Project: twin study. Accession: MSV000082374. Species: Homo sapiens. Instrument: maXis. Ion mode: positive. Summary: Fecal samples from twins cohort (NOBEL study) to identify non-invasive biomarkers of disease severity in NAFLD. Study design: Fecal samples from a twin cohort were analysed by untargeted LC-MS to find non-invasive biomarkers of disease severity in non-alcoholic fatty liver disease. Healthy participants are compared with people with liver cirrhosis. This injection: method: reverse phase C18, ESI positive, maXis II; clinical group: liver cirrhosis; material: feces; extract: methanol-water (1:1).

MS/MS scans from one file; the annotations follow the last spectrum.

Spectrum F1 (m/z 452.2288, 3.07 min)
strong (>30%): 207.0913 [C14H11N2+] 235.0967
medium (5-30%): 178.0771 [C14H10+•] 180.0809 [C13H10N+] 190.0607 [C9H8N3O2+] 205.0767 236.0996 306.1702 [C18H20N5+] 434.2197 [C24H28N5O3+] 450.2975
Spectrum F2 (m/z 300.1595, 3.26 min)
strong (>30%): 112.0742 [C6H10NO+] 141.0670 169.0637 [C12H9O+] 197.0594 [C13H9O2+] 215.0692 [C13H11O3+] 300.1593 [C18H22NO3+ (precursor)]
medium (5-30%): 142.0752 187.0780 216.0711 229.1680
Spectrum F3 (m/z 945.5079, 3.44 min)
strong (>30%): 357.2797
medium (5-30%): 358.2839 375.2868 [C24H39O3+]
weak (<5%): 339.2673 [C24H35O+] 376.2937
Spectrum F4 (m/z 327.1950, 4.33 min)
strong (>30%): 253.1218 [C17H17O2+] 309.1843 [C21H25O2+]
medium (5-30%): 225.0896 [C15H13O2+] 235.1100 238.0989 [C16H14O2+•] 254.1225 310.1543 310.1865 325.1782 327.1925 [C21H27O3+ (precursor)]
Spectrum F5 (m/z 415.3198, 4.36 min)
strong (>30%): 397.3099 [C27H41O2+]
medium (5-30%): 133.0631 145.1012 [C11H13+] 187.1482 [C14H19+] 190.1677 217.1929 [C16H25+] 255.2142 315.2279 398.3146 415.3228 [C27H43O3+ (precursor)]
Spectrum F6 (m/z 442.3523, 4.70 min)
strong (>30%): 442.3521 [C25H48NO5+ (precursor)]
medium (5-30%): 85.0276 [C4H5O2+]
weak (<5%): 81.0699 [C6H9+] 87.0328 95.0810 97.1215 144.0999 145.0573 237.1466 [C14H21O3+] 383.2849
Spectrum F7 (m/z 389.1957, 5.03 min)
strong (>30%): 353.1731 [C22H25O4+] 371.1835 [C22H27O5+]
medium (5-30%): 126.0181 219.0965 269.1169 [C17H17O3+] 325.1770 [C21H25O3+] 354.1822 [C22H26O4+•] 372.1861 389.1906 [C22H29O6+ (precursor)]
weak (<5%): 353.4221
Spectrum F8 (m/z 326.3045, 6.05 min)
strong (>30%): 326.3064 [C20H40NO2+ (precursor)]
medium (5-30%): 265.2521 [C18H33O+] 308.2985 309.2787 [C20H37O2+]
weak (<5%): 81.0704 [C6H9+] 83.0835 95.0845 [C7H11+] 123.0972 247.2377 310.2765
Spectrum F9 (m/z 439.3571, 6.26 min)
strong (>30%): 189.1656 191.1792 [C14H23+] 203.1779 [C15H23+] 205.1940 [C15H25+] 249.1849 [C16H25O2+] 439.3575 [C30H47O2+ (precursor)]
medium (5-30%): 95.0837 133.1034 163.1461 217.1956 [C16H25+]
Spectrum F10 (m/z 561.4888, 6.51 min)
strong (>30%): 81.0694 [C6H9+] 83.0809 95.0853 [C7H11+] 97.0995 109.1000 [C8H13+] 111.1151 123.1174 [C9H15+] 175.1486 263.2362 [C18H31O+] 561.4861 [C36H65O4+ (precursor)]
Spectrum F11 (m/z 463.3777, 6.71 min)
strong (>30%): 165.0903 [C10H13O2+] 427.3553 [C29H47O2+]
medium (5-30%): 149.0941 166.0911 174.1001 189.0909 [C12H13O2+] 219.1324 245.1493 345.2738 428.3596
Spectrum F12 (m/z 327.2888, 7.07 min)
strong (>30%): 81.0686 [C6H9+] 123.1150 141.1276 [C9H17O+] 245.2236 253.2529 [C17H33O+] 281.2446 [C18H33O2+] 299.2576 [C18H35O3+]
medium (5-30%): 111.1158 [C8H15+] 254.2531 300.2599
Spectrum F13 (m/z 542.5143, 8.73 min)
strong (>30%): 524.5050 [C33H66NO3+] 525.5051 542.5200
medium (5-30%): 81.0689 [C6H9+] 252.2667 [C17H34N+] 256.2655 270.2776 [C17H36NO+] 312.2868 [C19H38NO2+] 506.4974 524.5566
Spectrum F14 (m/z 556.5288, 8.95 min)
strong (>30%): 538.5207 [C34H68NO3+] 539.5222 556.5302 [C34H70NO4+ (precursor)]
medium (5-30%): 252.2713 268.2636 [C17H34NO+] 270.2786 [C17H36NO+] 271.2846 286.2757 520.5096 [C34H66NO2+] 540.5281

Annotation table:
F1 (452.2288): Tentative: Valeryl-4-hydroxyvalsartan (C24H29N5O4, [M+H]+), C(CC(C)O)C(=O)N(Cc1ccc(-c2ccccc2-c2nn[nH]n2)cc1)C(C(=O)O)C(C)C, or a close isomer.
F2 (300.1595): The ion is C18H22NO3+.
Chance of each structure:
C[N+]1(C)CCC23c4c5ccc(O)c4OC2C(O)C=CC3C1C5 as [M]+: 14%
O=C(C=CC=CC=Cc1ccc(O)c(O)c1)N1CCCCC1 as [M+H]+: 4%
none of these: 82%
F3 (945.5079): The ion is C48H81O14S2+. Likely class: Steroids and steroid derivatives. Estimated probability 0.99.
Chance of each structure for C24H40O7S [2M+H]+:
Ursodeoxycholic acid 3-sulfate, CC(CCC(=O)O)C1CCC2C3C(O)CC4CC(OS(=O)(=O)O)CCC4(C)C3CCC12C: 13%
CC(CCC(=O)O)C1CCC2C3CCC4CC(OS(=O)(=O)O)CCC4(C)C3CC(O)C12C: 12%
deoxycholic acid 12-sulfate, CC(CCC(=O)O)C1CCC2C3CCC4CC(O)CCC4(C)C3CC(OS(=O)(=O)O)C12C: 6%
Chenodeoxycholic acid sulfate, CC(CCC(=O)O)C1CCC2C3C(OS(=O)(=O)O)CC4CC(O)CCC4(C)C3CCC12C: 4%
none of these: 65%
F4 (327.1950): The ion is C21H27O3+.
F5 (415.3198): The ion is C27H43O3+. Estimated probability 0.99.
F6 (442.3523): acylcarnitine; CAR 18:1;O; C25H47NO5; [M+H]+.
F7 (389.1957): Ion C22H29O6+, likely [M+H]+ of C22H28O6; structure open.
Chance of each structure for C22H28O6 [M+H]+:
C=C(C)C1CCC(C)=CC1c1c(O)cc(CCCCC(=O)O)c(C(=O)O)c1O: 7%
CCCCCc1cc2c(c(O)c1C(=O)O)C1C=C(C(=O)O)CCC1C(C)(C)O2 (in silico): 4%
C=C(C)C1CCC(C(=O)O)=CC1c1c(O)cc(CCCCC)c(C(=O)O)c1O (in silico): 3%
none of these: 86%
F8 (326.3045): The ion is C20H40NO2+.
F9 (439.3571): The ion is C30H47O2+.
F10 (561.4888): The ion is C36H65O4+. Likely class: Fatty Acyls.
F11 (463.3777): The ion is C29H51O4+. Estimated probability 0.95.
F12 (327.2888): Ion C20H39O3+, likely [M+H]+ of C20H38O3; structure open. Estimated probability 0.96.
Chance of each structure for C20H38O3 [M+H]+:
ethyl 10-oxooctadecanoate, CCCCCCCCC(=O)CCCCCCCCC(=O)OCC: 25%
none of these: 75%
F13 (542.5143): The ion is C33H68NO4+. Estimated probability 0.93.
F14 (556.5288): Ion C34H70NO4+, likely [M+H]+ of C34H69NO4; structure open.
